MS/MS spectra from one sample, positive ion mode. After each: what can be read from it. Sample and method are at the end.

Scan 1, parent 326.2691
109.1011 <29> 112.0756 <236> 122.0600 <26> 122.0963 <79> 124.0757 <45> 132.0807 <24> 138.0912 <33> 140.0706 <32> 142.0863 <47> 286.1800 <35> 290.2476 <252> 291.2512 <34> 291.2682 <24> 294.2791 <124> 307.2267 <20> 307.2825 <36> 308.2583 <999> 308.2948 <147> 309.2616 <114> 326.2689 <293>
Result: Ion C19H36NO3+, likely [M+H]+ of C19H35NO3; structure open. RT = 386 s.
Peak formulas, by exact mass: 112.0756 C6H10NO+; 122.0963 C8H12N+; 124.0757 C7H10NO+; 142.0863 C7H12NO2+; 290.2476 C19H32NO+ loss of 2 H2O; 308.2583 C19H34NO2+ loss of H2O; 326.2689 precursor

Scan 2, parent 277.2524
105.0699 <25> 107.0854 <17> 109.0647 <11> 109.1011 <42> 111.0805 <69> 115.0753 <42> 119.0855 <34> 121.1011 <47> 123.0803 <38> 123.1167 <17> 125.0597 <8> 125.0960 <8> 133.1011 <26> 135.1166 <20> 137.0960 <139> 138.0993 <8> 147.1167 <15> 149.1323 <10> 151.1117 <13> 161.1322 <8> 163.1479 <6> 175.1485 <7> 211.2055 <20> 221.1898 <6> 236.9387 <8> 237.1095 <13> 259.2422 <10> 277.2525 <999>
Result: Composition C19H33O+; not identified further. RT = 381 s.
Peak formulas, by exact mass: 105.0699 C8H9+; 107.0854 C8H11+; 109.0647 C7H9O+; 109.1011 C8H13+; 111.0805 C7H11O+; 119.0855 C9H11+; 121.1011 C9H13+; 123.0803 C8H11O+; 123.1167 C9H15+; 125.0960 C8H13O+; 133.1011 C10H13+; 135.1166 C10H15+; 137.0960 C9H13O+; 147.1167 C11H15+; 149.1323 C11H17+; 151.1117 C10H15O+; 161.1322 C12H17+; 163.1479 C12H19+; 175.1485 C13H19+; 211.2055 C14H27O+ loss of C5H6; 221.1898 C15H25O+ loss of C4H8; 259.2422 C19H31+ loss of H2O; 277.2525 precursor

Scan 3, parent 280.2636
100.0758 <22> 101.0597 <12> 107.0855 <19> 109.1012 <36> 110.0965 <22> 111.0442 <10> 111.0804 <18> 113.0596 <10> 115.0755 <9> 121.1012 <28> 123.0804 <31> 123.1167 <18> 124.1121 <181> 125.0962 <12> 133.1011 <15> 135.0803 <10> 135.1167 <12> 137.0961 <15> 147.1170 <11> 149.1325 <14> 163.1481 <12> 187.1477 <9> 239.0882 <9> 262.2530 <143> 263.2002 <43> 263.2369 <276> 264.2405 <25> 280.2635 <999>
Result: Composition C18H34NO+; not identified further. RT = 385 s.
Peak formulas, by exact mass: 100.0758 C5H10NO+; 107.0855 C8H11+; 109.1012 C8H13+; 110.0965 C7H12N+; 111.0804 C7H11O+; 121.1012 C9H13+; 123.0804 C8H11O+; 123.1167 C9H15+; 124.1121 C8H14N+; 125.0962 C8H13O+; 133.1011 C10H13+; 135.1167 C10H15+; 137.0961 C9H13O+; 147.1170 C11H15+; 149.1325 C11H17+; 163.1481 C12H19+; 262.2530 C18H32N+ loss of H2O; 263.2369 C18H31O+ loss of NH3; 280.2635 precursor

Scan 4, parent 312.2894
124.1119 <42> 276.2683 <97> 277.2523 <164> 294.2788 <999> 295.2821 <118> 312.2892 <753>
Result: Composition C19H38NO2+; not identified further. RT = 377 s.
Peak formulas, by exact mass: 124.1119 C8H14N+; 276.2683 C19H34N+ loss of 2 H2O; 277.2523 C19H33O+ loss of H2O + NH3; 294.2788 C19H36NO+ loss of H2O; 312.2892 precursor

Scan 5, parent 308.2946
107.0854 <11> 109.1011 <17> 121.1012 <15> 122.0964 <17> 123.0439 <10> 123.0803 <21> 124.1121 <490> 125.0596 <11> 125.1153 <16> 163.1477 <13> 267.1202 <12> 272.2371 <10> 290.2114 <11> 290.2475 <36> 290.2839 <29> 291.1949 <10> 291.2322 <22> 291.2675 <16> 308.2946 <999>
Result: Composition C20H38NO+; not identified further. RT = 387 s.
Peak formulas, by exact mass: 123.0803 C8H11O+; 124.1121 C8H14N+; 290.2839 C20H36N+ loss of H2O; 308.2946 precursor

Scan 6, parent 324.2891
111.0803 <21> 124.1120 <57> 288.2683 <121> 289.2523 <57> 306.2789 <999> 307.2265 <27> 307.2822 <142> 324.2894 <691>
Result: Composition C20H38NO2+; not identified further. RT = 378 s.
Peak formulas, by exact mass: 124.1120 C8H14N+; 288.2683 C20H34N+ loss of 2 H2O; 289.2523 C20H33O+ loss of H2O + NH3; 306.2789 C20H36NO+ loss of H2O; 324.2894 precursor

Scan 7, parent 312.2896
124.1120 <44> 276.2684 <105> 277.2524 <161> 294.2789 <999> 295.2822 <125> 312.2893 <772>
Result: Ion C19H38NO2+, likely [M+H]+ of C19H37NO2; structure open. RT = 382 s.
Peak formulas, by exact mass: 124.1120 C8H14N+; 276.2684 C19H34N+ loss of 2 H2O; 277.2524 C19H33O+ loss of H2O + NH3; 294.2789 C19H36NO+ loss of H2O; 312.2893 precursor

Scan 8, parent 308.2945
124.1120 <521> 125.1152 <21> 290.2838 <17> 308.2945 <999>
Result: Composition C20H38NO+; not identified further. RT = 377 s.
Peak formulas, by exact mass: 124.1120 C8H14N+; 308.2945 precursor
Possible structures for C20H37NO [M+H]+ (probability): 1-(8-methyl-8-azabicyclo[3.2.1]octan-3-yl)dodecan-1-one, CCCCCCCCCCCC(=O)C1CC2CCC(C1)N2C (33%); 1-(9-azabicyclo[3.3.1]nonan-3-yl)dodecan-1-one, CCCCCCCCCCCC(=O)C1CC2CCCC(C1)N2 (5%); not listed (62%)

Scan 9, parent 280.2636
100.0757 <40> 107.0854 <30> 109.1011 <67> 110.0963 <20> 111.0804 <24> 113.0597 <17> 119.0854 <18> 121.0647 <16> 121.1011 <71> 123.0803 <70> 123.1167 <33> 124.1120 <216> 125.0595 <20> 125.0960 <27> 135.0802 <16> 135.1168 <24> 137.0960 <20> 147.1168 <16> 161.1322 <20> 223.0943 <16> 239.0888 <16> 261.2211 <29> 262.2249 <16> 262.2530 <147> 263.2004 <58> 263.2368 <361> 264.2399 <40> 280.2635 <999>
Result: Composition C18H34NO+; not identified further. RT = 391 s.
Peak formulas, by exact mass: 100.0757 C5H10NO+; 107.0854 C8H11+; 109.1011 C8H13+; 110.0963 C7H12N+; 111.0804 C7H11O+; 119.0854 C9H11+; 121.0647 C8H9O+; 121.1011 C9H13+; 123.0803 C8H11O+; 123.1167 C9H15+; 124.1120 C8H14N+; 125.0960 C8H13O+; 135.0802 C9H11O+; 135.1168 C10H15+; 137.0960 C9H13O+; 147.1168 C11H15+; 262.2530 C18H32N+ loss of H2O; 263.2368 C18H31O+ loss of NH3; 280.2635 precursor

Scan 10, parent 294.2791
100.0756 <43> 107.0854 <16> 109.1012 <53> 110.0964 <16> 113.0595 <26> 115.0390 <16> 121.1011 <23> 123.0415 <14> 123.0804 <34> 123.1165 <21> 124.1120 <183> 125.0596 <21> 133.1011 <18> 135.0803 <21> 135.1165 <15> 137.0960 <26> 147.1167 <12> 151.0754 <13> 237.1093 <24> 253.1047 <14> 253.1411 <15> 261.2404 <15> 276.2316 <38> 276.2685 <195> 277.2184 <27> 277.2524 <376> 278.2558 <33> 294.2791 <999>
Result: Composition C19H36NO+; not identified further. RT = 392 s.
Peak formulas, by exact mass: 100.0756 C5H10NO+; 107.0854 C8H11+; 109.1012 C8H13+; 110.0964 C7H12N+; 121.1011 C9H13+; 123.0804 C8H11O+; 123.1165 C9H15+; 124.1120 C8H14N+; 133.1011 C10H13+; 135.0803 C9H11O+; 137.0960 C9H13O+; 276.2685 C19H34N+ loss of H2O; 277.2524 C19H33O+ loss of NH3; 294.2791 precursor

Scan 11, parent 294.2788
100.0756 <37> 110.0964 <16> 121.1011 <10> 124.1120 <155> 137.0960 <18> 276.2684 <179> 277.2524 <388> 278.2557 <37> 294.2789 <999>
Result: Composition C19H36NO+; not identified further. RT = 381 s.
Peak formulas, by exact mass: 100.0756 C5H10NO+; 110.0964 C7H12N+; 124.1120 C8H14N+; 137.0960 C9H13O+; 276.2684 C19H34N+ loss of H2O; 277.2524 C19H33O+ loss of NH3; 294.2789 precursor

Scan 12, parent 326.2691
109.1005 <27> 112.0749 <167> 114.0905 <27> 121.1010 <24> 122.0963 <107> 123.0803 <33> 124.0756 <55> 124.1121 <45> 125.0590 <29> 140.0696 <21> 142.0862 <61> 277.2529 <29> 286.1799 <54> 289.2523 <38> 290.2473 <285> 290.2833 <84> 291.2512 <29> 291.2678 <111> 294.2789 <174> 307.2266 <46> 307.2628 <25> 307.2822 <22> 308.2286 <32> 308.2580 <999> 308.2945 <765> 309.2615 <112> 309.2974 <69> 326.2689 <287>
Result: Ion C19H36NO3+, likely [M+H]+ of C19H35NO3; structure open. RT = 391 s.
Peak formulas, by exact mass: 112.0749 C6H10NO+; 122.0963 C8H12N+; 124.0756 C7H10NO+; 124.1121 C8H14N+; 142.0862 C7H12NO2+; 290.2473 C19H32NO+ loss of 2 H2O; 308.2580 C19H34NO2+ loss of H2O; 326.2689 precursor

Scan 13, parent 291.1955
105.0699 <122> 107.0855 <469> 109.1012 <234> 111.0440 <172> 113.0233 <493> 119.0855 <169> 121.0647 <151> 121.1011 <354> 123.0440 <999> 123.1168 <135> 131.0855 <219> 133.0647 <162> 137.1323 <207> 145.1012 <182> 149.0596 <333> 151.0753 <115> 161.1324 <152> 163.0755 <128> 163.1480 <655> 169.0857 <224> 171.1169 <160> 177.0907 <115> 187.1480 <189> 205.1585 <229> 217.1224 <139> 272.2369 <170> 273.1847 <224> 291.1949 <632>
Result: Composition C18H27O3+; not identified further. RT = 379 s.
Peak formulas, by exact mass: 105.0699 C8H9+; 107.0855 C8H11+; 109.1012 C8H13+; 111.0440 C6H7O2+; 113.0233 C5H5O3+; 119.0855 C9H11+; 121.0647 C8H9O+; 121.1011 C9H13+; 123.0440 C7H7O2+; 123.1168 C9H15+; 131.0855 C10H11+; 133.0647 C9H9O+; 137.1323 C10H17+; 145.1012 C11H13+; 149.0596 C9H9O2+; 151.0753 C9H11O2+; 161.1324 C12H17+; 163.0755 C10H11O2+; 163.1480 C12H19+; 169.0857 C9H13O3+; 171.1169 C13H15+; 177.0907 C11H13O2+; 187.1480 C14H19+; 205.1585 C14H21O+ loss of C4H6O2; 217.1224 C14H17O2+ loss of C4H10O; 273.1847 C18H25O2+ loss of H2O; 291.1949 precursor

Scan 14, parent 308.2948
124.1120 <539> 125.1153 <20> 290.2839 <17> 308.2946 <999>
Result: Composition C20H38NO+; not identified further. RT = 382 s.
Peak formulas, by exact mass: 124.1120 C8H14N+; 308.2946 precursor
Possible structures for C20H37NO [M+H]+ (probability): 1-(8-methyl-8-azabicyclo[3.2.1]octan-3-yl)dodecan-1-one, CCCCCCCCCCCC(=O)C1CC2CCC(C1)N2C (33%); 1-(9-azabicyclo[3.3.1]nonan-3-yl)dodecan-1-one, CCCCCCCCCCCC(=O)C1CC2CCCC(C1)N2 (5%); not listed (62%)

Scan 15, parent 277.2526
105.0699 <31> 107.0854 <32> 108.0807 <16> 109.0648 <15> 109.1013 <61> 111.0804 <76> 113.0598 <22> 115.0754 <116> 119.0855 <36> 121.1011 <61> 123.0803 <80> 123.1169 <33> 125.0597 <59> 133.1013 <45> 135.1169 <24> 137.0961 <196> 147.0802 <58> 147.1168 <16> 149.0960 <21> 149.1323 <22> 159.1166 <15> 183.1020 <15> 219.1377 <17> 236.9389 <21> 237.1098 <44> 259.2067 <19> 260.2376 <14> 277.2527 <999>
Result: Composition C19H33O+; not identified further. RT = 386 s.
Peak formulas, by exact mass: 105.0699 C8H9+; 107.0854 C8H11+; 109.0648 C7H9O+; 109.1013 C8H13+; 111.0804 C7H11O+; 119.0855 C9H11+; 121.1011 C9H13+; 123.0803 C8H11O+; 123.1169 C9H15+; 133.1013 C10H13+; 135.1169 C10H15+; 137.0961 C9H13O+; 147.1168 C11H15+; 149.0960 C10H13O+; 149.1323 C11H17+; 277.2527 precursor

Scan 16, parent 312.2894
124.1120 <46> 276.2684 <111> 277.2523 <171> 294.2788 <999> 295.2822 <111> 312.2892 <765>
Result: Composition C19H38NO2+; not identified further. RT = 388 s.
Peak formulas, by exact mass: 124.1120 C8H14N+; 276.2684 C19H34N+ loss of 2 H2O; 277.2523 C19H33O+ loss of H2O + NH3; 294.2788 C19H36NO+ loss of H2O; 312.2892 precursor

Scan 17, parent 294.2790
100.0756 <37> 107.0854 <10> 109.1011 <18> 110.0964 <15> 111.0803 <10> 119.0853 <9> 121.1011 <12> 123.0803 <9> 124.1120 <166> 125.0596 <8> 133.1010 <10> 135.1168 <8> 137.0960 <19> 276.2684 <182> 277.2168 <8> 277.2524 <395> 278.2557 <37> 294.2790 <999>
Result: Composition C19H36NO+; not identified further. RT = 387 s.
Peak formulas, by exact mass: 100.0756 C5H10NO+; 109.1011 C8H13+; 124.1120 C8H14N+; 137.0960 C9H13O+; 276.2684 C19H34N+ loss of H2O; 277.2524 C19H33O+ loss of NH3; 294.2790 precursor

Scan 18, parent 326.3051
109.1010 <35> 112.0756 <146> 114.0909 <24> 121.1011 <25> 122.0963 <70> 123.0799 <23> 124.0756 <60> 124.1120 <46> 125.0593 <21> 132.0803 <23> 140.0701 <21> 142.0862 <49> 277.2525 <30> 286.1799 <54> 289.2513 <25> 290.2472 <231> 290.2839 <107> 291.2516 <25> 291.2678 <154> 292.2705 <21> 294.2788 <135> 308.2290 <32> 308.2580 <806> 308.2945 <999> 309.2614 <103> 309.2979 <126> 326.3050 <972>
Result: Composition C20H40NO2+; not identified further. RT = 392 s.
Peak formulas, by exact mass: 112.0756 C6H10NO+; 122.0963 C8H12N+; 124.0756 C7H10NO+; 124.1120 C8H14N+; 142.0862 C7H12NO2+; 290.2839 C20H36N+ loss of 2 H2O; 291.2678 C20H35O+ loss of H2O + NH3; 294.2788 C19H36NO+ loss of CH4O; 308.2945 C20H38NO+ loss of H2O; 326.3050 precursor

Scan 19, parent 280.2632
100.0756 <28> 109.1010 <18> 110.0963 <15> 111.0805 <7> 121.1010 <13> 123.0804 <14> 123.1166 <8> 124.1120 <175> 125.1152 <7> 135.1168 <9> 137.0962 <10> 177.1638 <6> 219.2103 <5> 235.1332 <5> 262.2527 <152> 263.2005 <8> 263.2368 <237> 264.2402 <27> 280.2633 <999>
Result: Composition C18H34NO+; not identified further. RT = 380 s.
Peak formulas, by exact mass: 100.0756 C5H10NO+; 109.1010 C8H13+; 110.0963 C7H12N+; 121.1010 C9H13+; 123.0804 C8H11O+; 124.1120 C8H14N+; 137.0962 C9H13O+; 262.2527 C18H32N+ loss of H2O; 263.2368 C18H31O+ loss of NH3; 280.2633 precursor

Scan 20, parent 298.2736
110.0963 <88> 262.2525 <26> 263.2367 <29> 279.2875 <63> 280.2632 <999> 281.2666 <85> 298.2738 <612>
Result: Composition C18H36NO2+; not identified further. RT = 376 s.
Peak formulas, by exact mass: 110.0963 C7H12N+; 280.2632 C18H34NO+ loss of H2O; 298.2738 precursor

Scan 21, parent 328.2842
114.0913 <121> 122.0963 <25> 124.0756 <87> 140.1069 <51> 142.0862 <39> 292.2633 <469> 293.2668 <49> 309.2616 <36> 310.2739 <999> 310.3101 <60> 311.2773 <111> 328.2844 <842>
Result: Ion C19H38NO3+, likely [M+H]+ of C19H37NO3; structure open. RT = 383 s.
Peak formulas, by exact mass: 114.0913 C6H12NO+; 124.0756 C7H10NO+; 140.1069 C8H14NO+; 292.2633 C19H34NO+ loss of 2 H2O; 310.2739 C19H36NO2+ loss of H2O; 328.2844 precursor

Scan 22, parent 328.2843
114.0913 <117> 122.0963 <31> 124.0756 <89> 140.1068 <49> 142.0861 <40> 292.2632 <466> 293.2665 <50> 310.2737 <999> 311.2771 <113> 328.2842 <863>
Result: Composition C19H38NO3+; not identified further. RT = 377 s.
Peak formulas, by exact mass: 114.0913 C6H12NO+; 124.0756 C7H10NO+; 140.1068 C8H14NO+; 292.2632 C19H34NO+ loss of 2 H2O; 310.2737 C19H36NO2+ loss of H2O; 328.2842 precursor

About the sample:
Source: Streptomyces sp.
MS platform: Q Exactive
Sample: medium: ISP-2 agar; material: culture extract; method: C18 reversed phase, positive mode DDA, Q Exactive; time: 14 days; extract: methanol
Dataset: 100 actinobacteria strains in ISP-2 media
